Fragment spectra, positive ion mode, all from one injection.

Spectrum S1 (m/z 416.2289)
	(99.0445 0.10) "C5H7O2+"
	(102.0928 0.11) "C5H12NO+"
	(115.0396 0.16) "C5H7O3+"
	(123.1174 0.40) "C9H15+"
	(145.0517 0.14)
	(159.0663 0.42) "C7H11O4+"
	(202.1079 0.61) "C9H16NO4+"
	(216.1235 1.00) "C10H18NO4+"
	(217.1283 0.12)
	(416.2282 0.20) "precursor"
Interpretation: C20H34NO8+; most likely C20H33NO8 as [M+H]+. No structure assigned. Retention 2.9 min.
Chance of each structure for C20H33NO8 [M+H]+: COC(=O)CCC(=O)OCCN1C(C)(C)CC(OC(=O)CCC(=O)O)CC1(C)C (in silico), p=17%; something else, p=83%

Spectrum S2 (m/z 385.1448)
	(198.1042 1.00)
	(199.1093 0.23)
	(200.1200 0.27)
	(204.0448 0.15)
	(214.0971 0.64) "C12H12N3O+"
	(215.0980 0.08)
	(319.1667 0.06) "C18H19N6+ (loss of H2O2S)"
	(336.9200 0.11)
	(364.9089 0.07)
	(385.1409 0.12) "precursor"
Interpretation: C18H21N6O2S+; most likely C18H20N6O2S as [M+H]+. No structure assigned. Likely class: Benzene and substituted derivatives. Retention 4.4 min.
Chance of each structure for C18H20N6O2S [M+H]+: Cc1cc(C)nc(Nc2ccc(S(=O)(=O)Nc3nc(C)cc(C)n3)cc2)n1 (in silico), p=23%; something else, p=77%

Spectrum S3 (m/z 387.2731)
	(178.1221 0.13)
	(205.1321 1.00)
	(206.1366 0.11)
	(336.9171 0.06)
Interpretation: Composition C20H36N4NaO2+; not identified further. Retention 3.7 min.

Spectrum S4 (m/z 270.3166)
	(71.0875 0.17) "C5H11+"
	(85.1031 0.15) "C6H13+"
	(262.9212 0.04)
	(270.3171 1.00) "precursor"
Interpretation: Composition C18H40N+; not identified further. Likely class: Organonitrogen compounds. Retention 7.5 min.

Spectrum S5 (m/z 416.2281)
	(102.0928 0.08) "C5H12NO+"
	(115.0416 0.11)
	(123.1174 0.35) "C9H15+"
	(145.0516 0.26)
	(159.0670 0.27) "C7H11O4+"
	(202.1086 0.77) "C9H16NO4+"
	(203.1105 0.09)
	(216.1235 1.00) "C10H18NO4+"
	(217.1261 0.12)
	(416.2274 0.29) "precursor"
Interpretation: C20H34NO8+; most likely C20H33NO8 as [M+H]+. No structure assigned. Retention 2.9 min.
Chance of each structure for C20H33NO8 [M+H]+: COC(=O)CCC(=O)OCCN1C(C)(C)CC(OC(=O)CCC(=O)O)CC1(C)C (in silico), p=17%; something else, p=83%

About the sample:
Acquired on: impact
Study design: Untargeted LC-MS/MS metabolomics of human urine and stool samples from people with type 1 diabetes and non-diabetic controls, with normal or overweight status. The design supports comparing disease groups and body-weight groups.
Run type: blank
Method: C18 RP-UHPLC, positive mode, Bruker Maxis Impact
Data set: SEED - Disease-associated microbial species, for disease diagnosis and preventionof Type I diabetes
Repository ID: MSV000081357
